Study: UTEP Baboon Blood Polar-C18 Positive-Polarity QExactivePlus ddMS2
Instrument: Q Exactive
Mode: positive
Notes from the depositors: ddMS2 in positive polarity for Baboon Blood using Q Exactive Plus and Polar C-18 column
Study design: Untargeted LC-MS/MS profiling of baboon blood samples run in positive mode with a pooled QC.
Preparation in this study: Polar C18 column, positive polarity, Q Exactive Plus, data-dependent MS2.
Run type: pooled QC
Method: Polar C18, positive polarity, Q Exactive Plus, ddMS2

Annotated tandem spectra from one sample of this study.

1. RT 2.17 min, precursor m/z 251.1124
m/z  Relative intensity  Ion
57.034  38.5  C3H5O+
61.029  5.5  C2H5O2+
75.044  13.9  C3H7O2+
113.060  4.5  C6H9O2+
117.055  100.0  C5H9O3+
118.058  4.7
131.070  5.4  C6H11O3+
159.065  22.4  C7H11O4+ (loss of C3H8O3)
173.081  4.2  C8H13O4+ (loss of C2H6O3)
191.091  10.0  C8H15O5+ (loss of C2H4O2)
224.927  5.6
226.923  15.1
226.954  3.4
233.102  9.7  C10H17O6+ (loss of H2O)
Annotation: Ion C10H19O7+, likely [M+H]+ of C10H18O7; structure open.
Ranked candidates for C10H18O7 [M+H]+: CC(=O)OCC(CO)OC(CO)COC(C)=O 0.18; [2-acetyloxy-3-(2,3-dihydroxypropoxy)propyl] acetate, CC(=O)OCC(COCC(O)CO)OC(C)=O 0.10; CC(=O)OC(CO)COCC(CO)OC(C)=O 0.06; [3-(2-acetyloxy-3-hydroxypropoxy)-2-hydroxypropyl] acetate, CC(=O)OCC(O)COCC(CO)OC(C)=O 0.05; [3-(3-acetyloxy-2-hydroxypropoxy)-2-hydroxypropyl] acetate, CC(=O)OCC(O)COCC(O)COC(C)=O 0.05; other 0.56

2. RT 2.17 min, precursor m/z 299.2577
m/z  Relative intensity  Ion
57.070  55.5  C4H9+
67.054  43.0  C5H7+
69.070  100.0  C5H9+
81.070  77.1  C6H9+
83.086  87.9  C6H11+
85.101  54.6  C6H13+
95.086  97.5  C7H11+
97.101  89.2  C7H13+
109.101  58.7  C8H13+
111.117  41.1  C8H15+
113.096  59.1  C7H13O+
245.227  36.3  C18H29+ (loss of 3 H2O)
257.267  38.8
299.258  70.6  C18H35O3+ precursor
Annotation: The ion is C18H35O3+.

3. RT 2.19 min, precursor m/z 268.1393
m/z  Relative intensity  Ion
57.034  21.7  C3H5O+
61.029  3.5
75.044  7.9  C3H7O2+
113.060  3.9
117.055  100.0  C5H9O3+
118.058  4.9
131.070  4.0  C6H11O3+
159.065  24.8  C7H11O4+
173.081  4.5  C8H13O4+ (loss of C2H9NO3)
191.091  16.7  C8H15O5+ (loss of C2H7NO2)
233.102  52.9  C10H17O6+ (loss of H2O + NH3)
234.105  5.6
Annotation: Ion C10H22NO7+, likely [M+NH4]+ of C10H18O7; structure open.
Ranked candidates for C10H18O7 [M+NH4]+: CC(=O)OCC(CO)OC(CO)COC(C)=O 0.16; [2-acetyloxy-3-(2,3-dihydroxypropoxy)propyl] acetate, CC(=O)OCC(COCC(O)CO)OC(C)=O 0.09; [3-(3-acetyloxy-2-hydroxypropoxy)-2-hydroxypropyl] acetate, CC(=O)OCC(O)COCC(O)COC(C)=O 0.05; CC(=O)OCC(COC(CO)CO)OC(C)=O (in silico) 0.04; [3-(2-acetyloxy-3-hydroxypropoxy)-2-hydroxypropyl] acetate, CC(=O)OCC(O)COCC(CO)OC(C)=O 0.04; other 0.62

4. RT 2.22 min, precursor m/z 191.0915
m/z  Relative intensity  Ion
57.034  100.0  C3H5O+
59.049  5.7  C3H7O+
75.044  98.3  C3H7O2+
83.049  3.1
87.044  15.2  C4H7O2+
101.060  4.7  C5H9O2+ (loss of C3H6O3)
131.070  19.6  C6H11O3+ (loss of C2H4O2)
139.982  5.0
146.060  10.2
149.081  10.2  C6H13O4+ (loss of C2H2O)
167.977  15.5
191.092  7.8  C8H15O5+ precursor
Annotation: The ion is C8H15O5+. May be an in-source fragment.

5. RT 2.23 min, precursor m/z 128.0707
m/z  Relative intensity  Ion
55.055  5.7  C4H7+ (loss of C2H3NO2)
57.045  3.8
71.049  4.9  C4H7O+ (loss of C2H3NO)
81.070  15.1
82.065  76.3  C5H8N+ (loss of CH2O2)
83.049  3.4  C5H7O+ (loss of CH3NO)
83.068  4.3
83.086  3.1
84.044  6.0  C4H6NO+ (loss of C2H4O)
86.060  5.6  C4H8NO+ (loss of C2H2O)
100.076  9.7  C5H10NO+ (loss of CO)
109.029  3.2
110.060  7.8  C6H8NO+ (loss of H2O)
128.071  100.0  C6H10NO2+ precursor
Annotation: The ion is C6H10NO2+.

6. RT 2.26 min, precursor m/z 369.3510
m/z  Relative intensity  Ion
81.070  25.7  C6H9+
83.086  17.7  C6H11+
95.086  32.8  C7H11+
97.101  11.9  C7H13+
109.101  34.4  C8H13+
121.101  12.6  C9H13+
123.117  13.3  C9H15+
133.101  13.3  C10H13+
135.117  27.8  C10H15+
147.117  47.8  C11H15+
149.133  14.7  C11H17+
161.133  44.7  C12H17+
175.148  19.2  C13H19+
369.352  100.0  C27H45+ precursor
Annotation: The ion is C27H45+. Class: Steroids and steroid derivatives.

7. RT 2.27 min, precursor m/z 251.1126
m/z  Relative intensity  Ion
57.034  39.6  C3H5O+
61.029  5.6  C2H5O2+
75.044  14.3  C3H7O2+
113.060  3.3
117.055  100.0  C5H9O3+
118.058  4.9
131.070  6.0  C6H11O3+
159.065  33.1  C7H11O4+ (loss of C3H8O3)
173.081  4.1  C8H13O4+ (loss of C2H6O3)
191.092  11.1  C8H15O5+ (loss of C2H4O2)
226.923  6.0
233.102  8.6  C10H17O6+ (loss of H2O)
Annotation: Ion C10H19O7+, likely [M+H]+ of C10H18O7; structure open.
Ranked candidates for C10H18O7 [M+H]+: CC(=O)OCC(CO)OC(CO)COC(C)=O 0.18; [2-acetyloxy-3-(2,3-dihydroxypropoxy)propyl] acetate, CC(=O)OCC(COCC(O)CO)OC(C)=O 0.10; CC(=O)OC(CO)COCC(CO)OC(C)=O 0.06; [3-(2-acetyloxy-3-hydroxypropoxy)-2-hydroxypropyl] acetate, CC(=O)OCC(O)COCC(CO)OC(C)=O 0.05; [3-(3-acetyloxy-2-hydroxypropoxy)-2-hydroxypropyl] acetate, CC(=O)OCC(O)COCC(O)COC(C)=O 0.05; other 0.56

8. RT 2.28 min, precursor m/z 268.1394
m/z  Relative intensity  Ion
57.034  20.2  C3H5O+
75.044  11.5  C3H7O2+
113.060  5.5  C6H9O2+
117.055  100.0  C5H9O3+
118.058  4.7
131.070  7.7  C6H11O3+
159.065  19.1  C7H11O4+
173.081  8.1  C8H13O4+ (loss of C2H9NO3)
191.092  23.8  C8H15O5+ (loss of C2H7NO2)
233.102  51.5  C10H17O6+ (loss of H2O + NH3)
234.106  6.0
Annotation: Ion C10H22NO7+, likely [M+NH4]+ of C10H18O7; structure open.
Ranked candidates for C10H18O7 [M+NH4]+: CC(=O)OCC(CO)OC(CO)COC(C)=O 0.16; [2-acetyloxy-3-(2,3-dihydroxypropoxy)propyl] acetate, CC(=O)OCC(COCC(O)CO)OC(C)=O 0.09; [3-(3-acetyloxy-2-hydroxypropoxy)-2-hydroxypropyl] acetate, CC(=O)OCC(O)COCC(O)COC(C)=O 0.05; CC(=O)OCC(COC(CO)CO)OC(C)=O (in silico) 0.04; [3-(2-acetyloxy-3-hydroxypropoxy)-2-hydroxypropyl] acetate, CC(=O)OCC(O)COCC(CO)OC(C)=O 0.04; other 0.62

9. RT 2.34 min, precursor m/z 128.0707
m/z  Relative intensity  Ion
55.018  2.3
55.055  5.3  C4H7+ (loss of C2H3NO2)
57.045  3.4
71.049  3.9  C4H7O+ (loss of C2H3NO)
81.070  5.1
82.065  74.0  C5H8N+ (loss of CH2O2)
83.049  3.2  C5H7O+ (loss of CH3NO)
83.068  4.0
83.085  3.6
84.044  5.6  C4H6NO+ (loss of C2H4O)
86.060  5.5  C4H8NO+ (loss of C2H2O)
100.076  9.9  C5H10NO+ (loss of CO)
110.060  7.3  C6H8NO+ (loss of H2O)
128.071  100.0  C6H10NO2+ precursor
Annotation: The ion is C6H10NO2+.

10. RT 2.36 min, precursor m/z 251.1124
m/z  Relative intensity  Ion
57.034  76.3  C3H5O+
61.029  5.4  C2H5O2+
75.044  57.5  C3H7O2+
87.044  5.2  C4H7O2+
113.060  8.6  C6H9O2+
117.055  100.0  C5H9O3+
118.058  5.4
131.070  23.0  C6H11O3+
159.065  30.9  C7H11O4+ (loss of C3H8O3)
173.081  8.9  C8H13O4+ (loss of C2H6O3)
177.034  4.0
191.091  28.2  C8H15O5+ (loss of C2H4O2)
226.923  3.2
233.102  14.4  C10H17O6+ (loss of H2O)
Annotation: Ion C10H19O7+, likely [M+H]+ of C10H18O7; structure open.
Ranked candidates for C10H18O7 [M+H]+: CC(=O)OCC(CO)OC(CO)COC(C)=O 0.18; [2-acetyloxy-3-(2,3-dihydroxypropoxy)propyl] acetate, CC(=O)OCC(COCC(O)CO)OC(C)=O 0.10; CC(=O)OC(CO)COCC(CO)OC(C)=O 0.06; [3-(2-acetyloxy-3-hydroxypropoxy)-2-hydroxypropyl] acetate, CC(=O)OCC(O)COCC(CO)OC(C)=O 0.05; [3-(3-acetyloxy-2-hydroxypropoxy)-2-hydroxypropyl] acetate, CC(=O)OCC(O)COCC(O)COC(C)=O 0.05; other 0.56

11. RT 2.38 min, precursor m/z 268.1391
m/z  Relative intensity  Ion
57.034  47.5  C3H5O+
75.044  49.5  C3H7O2+
87.044  3.8
95.086  3.7
113.060  7.3  C6H9O2+
117.055  81.3  C5H9O3+
131.070  35.2  C6H11O3+
159.065  57.0  C7H11O4+
173.081  9.3  C8H13O4+ (loss of C2H9NO3)
191.091  100.0  C8H15O5+ (loss of C2H7NO2)
192.095  7.7
233.102  43.5  C10H17O6+ (loss of H2O + NH3)
234.106  4.6
244.886  4.3
Annotation: Ion C10H22NO7+, likely [M+NH4]+ of C10H18O7; structure open.
Ranked candidates for C10H18O7 [M+NH4]+: CC(=O)OCC(CO)OC(CO)COC(C)=O 0.16; [2-acetyloxy-3-(2,3-dihydroxypropoxy)propyl] acetate, CC(=O)OCC(COCC(O)CO)OC(C)=O 0.09; [3-(3-acetyloxy-2-hydroxypropoxy)-2-hydroxypropyl] acetate, CC(=O)OCC(O)COCC(O)COC(C)=O 0.05; CC(=O)OCC(COC(CO)CO)OC(C)=O (in silico) 0.04; [3-(2-acetyloxy-3-hydroxypropoxy)-2-hydroxypropyl] acetate, CC(=O)OCC(O)COCC(CO)OC(C)=O 0.04; other 0.62

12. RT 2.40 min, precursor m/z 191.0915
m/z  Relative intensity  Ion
57.034  100.0  C3H5O+
58.037  3.0
59.049  4.0
75.044  87.6  C3H7O2+
76.047  3.2
87.044  8.3  C4H7O2+
116.966  3.3
131.070  17.9  C6H11O3+ (loss of C2H4O2)
139.982  7.7
149.081  4.8  C6H13O4+ (loss of C2H2O)
167.977  19.7
191.091  6.3  C8H15O5+ precursor
Annotation: The ion is C8H15O5+. May be an in-source fragment.

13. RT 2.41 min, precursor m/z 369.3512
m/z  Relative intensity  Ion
81.070  19.1  C6H9+
83.086  13.2  C6H11+
95.086  29.5  C7H11+
97.101  10.7  C7H13+
109.101  29.5  C8H13+
121.101  10.2  C9H13+
123.117  13.3  C9H15+
135.117  25.9  C10H15+
147.117  47.0  C11H15+
149.133  15.1  C11H17+
161.133  37.1  C12H17+
175.148  18.6  C13H19+
215.179  11.8  C16H23+
369.352  100.0  C27H45+ precursor
Annotation: The ion is C27H45+. Class: Steroids and steroid derivatives.

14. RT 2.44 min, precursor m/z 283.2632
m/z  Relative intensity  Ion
57.070  34.9  C4H9+
69.070  24.5  C5H9+
71.086  31.0  C5H11+
81.070  18.4  C6H9+
83.086  26.8  C6H11+
85.101  19.9  C6H13+
89.060  100.0
95.086  20.5  C7H11+
97.101  23.7  C7H13+
121.101  16.7  C9H13+
133.086  45.9
135.117  21.3  C10H15+
149.132  17.1  C11H17+
247.242  24.4  C18H31+ (loss of 2 H2O)
Annotation: The ion is C18H35O2+.

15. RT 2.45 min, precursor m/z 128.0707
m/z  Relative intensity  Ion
55.055  4.7  C4H7+ (loss of C2H3NO2)
57.045  3.5
71.049  4.6  C4H7O+ (loss of C2H3NO)
81.070  5.0
82.065  71.9  C5H8N+ (loss of CH2O2)
83.049  2.7
83.068  4.2
83.086  3.0
84.044  5.6  C4H6NO+ (loss of C2H4O)
86.060  5.9  C4H8NO+ (loss of C2H2O)
100.076  10.0  C5H10NO+ (loss of CO)
110.060  6.9  C6H8NO+ (loss of H2O)
111.044  2.3
128.071  100.0  C6H10NO2+ precursor
Annotation: The ion is C6H10NO2+. Class: Carboxylic acids and derivatives.

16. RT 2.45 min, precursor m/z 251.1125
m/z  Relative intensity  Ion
57.034  46.9  C3H5O+
61.029  6.0  C2H5O2+
75.044  26.3  C3H7O2+
87.044  6.3  C4H7O2+
113.060  6.8  C6H9O2+
117.055  100.0  C5H9O3+
131.070  10.3  C6H11O3+
159.065  36.3  C7H11O4+ (loss of C3H8O3)
173.081  6.5  C8H13O4+ (loss of C2H6O3)
191.091  17.0  C8H15O5+ (loss of C2H4O2)
224.927  13.8
226.923  39.2
226.954  11.0
233.102  13.6  C10H17O6+ (loss of H2O)
Annotation: Ion C10H19O7+, likely [M+H]+ of C10H18O7; structure open.
Ranked candidates for C10H18O7 [M+H]+: CC(=O)OCC(CO)OC(CO)COC(C)=O 0.18; [2-acetyloxy-3-(2,3-dihydroxypropoxy)propyl] acetate, CC(=O)OCC(COCC(O)CO)OC(C)=O 0.10; CC(=O)OC(CO)COCC(CO)OC(C)=O 0.06; [3-(2-acetyloxy-3-hydroxypropoxy)-2-hydroxypropyl] acetate, CC(=O)OCC(O)COCC(CO)OC(C)=O 0.05; [3-(3-acetyloxy-2-hydroxypropoxy)-2-hydroxypropyl] acetate, CC(=O)OCC(O)COCC(O)COC(C)=O 0.05; other 0.56

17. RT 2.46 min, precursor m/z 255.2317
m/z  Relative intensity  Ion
57.070  93.9  C4H9+
69.070  89.2  C5H9+
71.086  69.5  C5H11+
81.070  78.7  C6H9+
83.086  99.8  C6H11+
91.054  66.7  C7H7+
95.085  100.0  C7H11+
97.101  86.0  C7H13+
109.101  62.9  C8H13+
135.117  50.8  C10H15+
149.133  48.0
203.018  82.2
212.023  72.2
219.211  77.1  C16H27+ (loss of 2 H2O)
Annotation: The ion is C16H31O2+. Class: Fatty Acyls.

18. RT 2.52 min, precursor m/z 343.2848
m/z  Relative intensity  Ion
57.034  42.1  C3H5O+
57.070  49.5  C4H9+
69.070  36.6  C5H9+
71.086  41.1  C5H11+
75.044  29.9  C3H7O2+
83.086  35.9  C6H11+
95.086  29.9  C7H11+
97.101  33.7  C7H13+
117.055  100.0  C5H9O3+
191.091  43.0
247.242  39.8  C18H31+ (loss of C2H8O4)
265.253  65.1  C18H33O+ (loss of C2H6O3)
289.129  29.1
307.139  30.2
Annotation: Ion formula probably C20H39O4+.

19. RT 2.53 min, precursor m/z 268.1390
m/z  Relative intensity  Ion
57.034  38.0  C3H5O+
57.070  16.4  C4H9+
69.070  15.8  C5H9+
75.044  25.8  C3H7O2+
81.070  25.4  C6H9+
95.086  29.2  C7H11+
109.101  16.7  C8H13+
117.055  100.0  C5H9O3+
131.070  17.7  C6H11O3+
159.065  36.9  C7H11O4+
191.091  52.2  C8H15O5+ (loss of C2H7NO2)
233.102  54.9  C10H17O6+ (loss of H2O + NH3)
244.885  29.2
251.200  19.0
Annotation: Ion C10H22NO7+, likely [M+NH4]+ of C10H18O7; structure open.
Ranked candidates for C10H18O7 [M+NH4]+: CC(=O)OCC(CO)OC(CO)COC(C)=O 0.15; [3-(3-acetyloxy-2-hydroxypropoxy)-2-hydroxypropyl] acetate, CC(=O)OCC(O)COCC(O)COC(C)=O 0.05; CC(=O)OC(CO)COCC(CO)OC(C)=O 0.05; [3-(2-acetyloxy-3-hydroxypropoxy)-2-hydroxypropyl] acetate, CC(=O)OCC(O)COCC(CO)OC(C)=O 0.04; other 0.71

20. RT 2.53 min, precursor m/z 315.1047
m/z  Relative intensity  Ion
84.960  1.7
95.085  2.0  C7H11+
117.055  6.1  C5H9O3+
135.003  3.3
182.052  2.4
192.911  1.7
232.928  3.8
233.103  1.7  C10H17O6+ (loss of C2H3NaO2)
234.021  3.1
249.903  1.6
250.939  2.3
255.084  27.6  C10H16NaO6+ (loss of C2H4O2)
256.087  2.1
315.105  100.0  C12H20NaO8+ precursor
Annotation: Ion C12H20NaO8+, likely [M+Na]+ of C12H20O8; structure open. Class: Glycerolipids.
Ranked candidates for C12H20O8 [M+Na]+: [3-(2,3-diacetyloxypropoxy)-2-hydroxypropyl] acetate, CC(=O)OCC(O)COCC(COC(C)=O)OC(C)=O 0.30; CC(=O)OCC(COCC(CO)OC(C)=O)OC(C)=O 0.18; [2-(2,3-diacetyloxypropoxy)-3-hydroxypropyl] acetate, CC(=O)OCC(CO)OCC(COC(C)=O)OC(C)=O 0.08; [3-acetyloxy-2-(2-acetyloxy-1-methoxyethoxy)propyl] acetate, COC(COC(C)=O)OC(COC(C)=O)COC(C)=O 0.04; other 0.40

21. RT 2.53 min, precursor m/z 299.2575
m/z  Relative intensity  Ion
57.070  51.9  C4H9+
69.070  77.4  C5H9+
81.070  86.0  C6H9+
83.086  87.5  C6H11+
85.101  53.5  C6H13+
89.060  98.5
95.086  100.0  C7H11+
97.101  95.8  C7H13+
109.101  52.5  C8H13+
113.096  69.2  C7H13O+
133.086  44.9
253.165  66.1
257.267  47.8
299.259  73.0  C18H35O3+ precursor
Annotation: The ion is C18H35O3+.

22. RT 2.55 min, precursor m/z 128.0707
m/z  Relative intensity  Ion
55.055  4.9  C4H7+ (loss of C2H3NO2)
57.045  3.8
71.049  4.7  C4H7O+ (loss of C2H3NO)
81.070  4.9
82.065  75.6  C5H8N+ (loss of CH2O2)
83.049  3.0
83.068  3.9
83.086  3.2
84.044  5.0  C4H6NO+ (loss of C2H4O)
86.060  6.9  C4H8NO+ (loss of C2H2O)
100.076  10.4  C5H10NO+ (loss of CO)
110.060  7.2  C6H8NO+ (loss of H2O)
128.071  100.0  C6H10NO2+ precursor
Annotation: The ion is C6H10NO2+. Class: Carboxylic acids and derivatives.

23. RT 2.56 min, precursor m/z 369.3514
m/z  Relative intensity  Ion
81.070  18.6  C6H9+
83.085  12.6  C6H11+
95.085  26.2  C7H11+
97.101  9.6  C7H13+
107.086  9.8  C8H11+
109.101  28.8  C8H13+
123.117  12.0  C9H15+
135.117  28.1  C10H15+
147.117  40.1  C11H15+
149.132  12.8  C11H17+
161.132  36.7  C12H17+
175.148  17.1  C13H19+
215.180  11.1  C16H23+
369.351  100.0  C27H45+ precursor
Annotation: The ion is C27H45+. Class: Steroids and steroid derivatives.

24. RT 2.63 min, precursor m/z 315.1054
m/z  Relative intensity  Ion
57.034  1.1  C3H5O+
70.065  0.8
81.070  1.6  C6H9+
102.092  0.8
113.060  1.4  C6H9O2+
117.055  5.4  C5H9O3+
135.003  2.2
232.928  3.3
233.102  2.3  C10H17O6+ (loss of C2H3NaO2)
255.084  26.0  C10H16NaO6+ (loss of C2H4O2)
255.120  5.1
256.088  2.0
273.042  1.3
315.105  100.0  C12H20NaO8+ precursor
Annotation: Ion C12H20NaO8+, likely [M+Na]+ of C12H20O8; structure open. Class: Glycerolipids.
Ranked candidates for C12H20O8 [M+Na]+: [3-(2,3-diacetyloxypropoxy)-2-hydroxypropyl] acetate, CC(=O)OCC(O)COCC(COC(C)=O)OC(C)=O 0.30; CC(=O)OCC(COCC(CO)OC(C)=O)OC(C)=O 0.18; [2-(2,3-diacetyloxypropoxy)-3-hydroxypropyl] acetate, CC(=O)OCC(CO)OCC(COC(C)=O)OC(C)=O 0.08; [3-acetyloxy-2-(2-acetyloxy-1-methoxyethoxy)propyl] acetate, COC(COC(C)=O)OC(COC(C)=O)COC(C)=O 0.04; other 0.40

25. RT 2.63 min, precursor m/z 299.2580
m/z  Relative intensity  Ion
57.070  46.6  C4H9+
69.070  69.7  C5H9+
81.070  81.1  C6H9+
83.086  97.1  C6H11+
85.101  66.4  C6H13+
87.044  37.7  C4H7O2+
89.060  66.1
95.086  88.8  C7H11+
97.101  100.0  C7H13+
109.101  55.6  C8H13+
111.117  55.3  C8H15+
113.096  63.2  C7H13O+
257.267  58.1
299.258  94.9  C18H35O3+ precursor
Annotation: The ion is C18H35O3+.

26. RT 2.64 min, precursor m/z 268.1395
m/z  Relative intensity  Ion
57.034  35.7  C3H5O+
57.070  17.3  C4H9+
75.044  20.3  C3H7O2+
81.070  28.1  C6H9+
95.086  32.2  C7H11+
109.101  19.6  C8H13+
117.055  100.0  C5H9O3+
121.101  17.2  C9H13+
159.065  36.2  C7H11O4+
191.091  52.2  C8H15O5+ (loss of C2H7NO2)
223.154  21.2
233.102  57.5  C10H17O6+ (loss of H2O + NH3)
244.886  23.8
251.200  23.3
Annotation: Ion C10H22NO7+, likely [M+NH4]+ of C10H18O7; structure open.
Ranked candidates for C10H18O7 [M+NH4]+: CC(=O)OCC(CO)OC(CO)COC(C)=O 0.15; [3-(3-acetyloxy-2-hydroxypropoxy)-2-hydroxypropyl] acetate, CC(=O)OCC(O)COCC(O)COC(C)=O 0.05; CC(=O)OC(CO)COCC(CO)OC(C)=O 0.05; [3-(2-acetyloxy-3-hydroxypropoxy)-2-hydroxypropyl] acetate, CC(=O)OCC(O)COCC(CO)OC(C)=O 0.04; other 0.71

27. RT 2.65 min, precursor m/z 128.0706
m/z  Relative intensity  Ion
55.018  2.6
55.055  5.1  C4H7+ (loss of C2H3NO2)
57.045  3.1
71.049  3.4  C4H7O+ (loss of C2H3NO)
81.070  4.0
82.065  74.7  C5H8N+ (loss of CH2O2)
83.049  2.7
83.068  3.6
83.085  3.6
84.044  5.2  C4H6NO+ (loss of C2H4O)
86.060  6.1  C4H8NO+ (loss of C2H2O)
100.076  10.9  C5H10NO+ (loss of CO)
110.060  7.3  C6H8NO+ (loss of H2O)
128.071  100.0  C6H10NO2+ precursor
Annotation: The ion is C6H10NO2+. Class: Carboxylic acids and derivatives.

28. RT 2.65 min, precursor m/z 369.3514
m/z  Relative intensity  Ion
69.070  12.6  C5H9+
81.070  28.9  C6H9+
83.086  16.0  C6H11+
95.086  30.9  C7H11+
97.101  12.9  C7H13+
109.101  34.3  C8H13+
121.101  13.6  C9H13+
123.117  14.9  C9H15+
135.117  34.8  C10H15+
147.117  56.2  C11H15+
149.133  18.1  C11H17+
161.132  46.5  C12H17+
175.148  18.5  C13H19+
369.351  100.0  C27H45+ precursor
Annotation: The ion is C27H45+. Class: Steroids and steroid derivatives.

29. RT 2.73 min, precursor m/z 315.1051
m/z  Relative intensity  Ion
95.085  1.2  C7H11+
102.091  5.2
103.039  1.2  C4H7O3+
110.072  1.4
117.055  5.0  C5H9O3+
123.117  1.7  C9H15+
135.003  2.4
199.057  4.6  C7H12NaO5+
232.927  2.4
233.102  1.4  C10H17O6+ (loss of C2H3NaO2)
250.938  1.4
255.084  19.3  C10H16NaO6+ (loss of C2H4O2)
256.087  1.6
315.105  100.0  C12H20NaO8+ precursor
Annotation: Ion C12H20NaO8+, likely [M+Na]+ of C12H20O8; structure open.

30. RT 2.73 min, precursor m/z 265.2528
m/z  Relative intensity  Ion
57.034  26.2  C3H5O+
69.070  26.6  C5H9+
75.044  27.0
81.070  28.1  C6H9+
83.086  30.0  C6H11+
95.086  30.6  C7H11+
97.101  29.4  C7H13+
109.101  21.5  C8H13+
121.101  20.1  C9H13+
131.070  21.6
135.003  20.3
135.117  20.5  C10H15+
247.242  35.9  C18H31+ (loss of H2O)
265.253  100.0  C18H33O+ precursor
Annotation: The ion is C18H33O+. Class: Fatty Acyls.
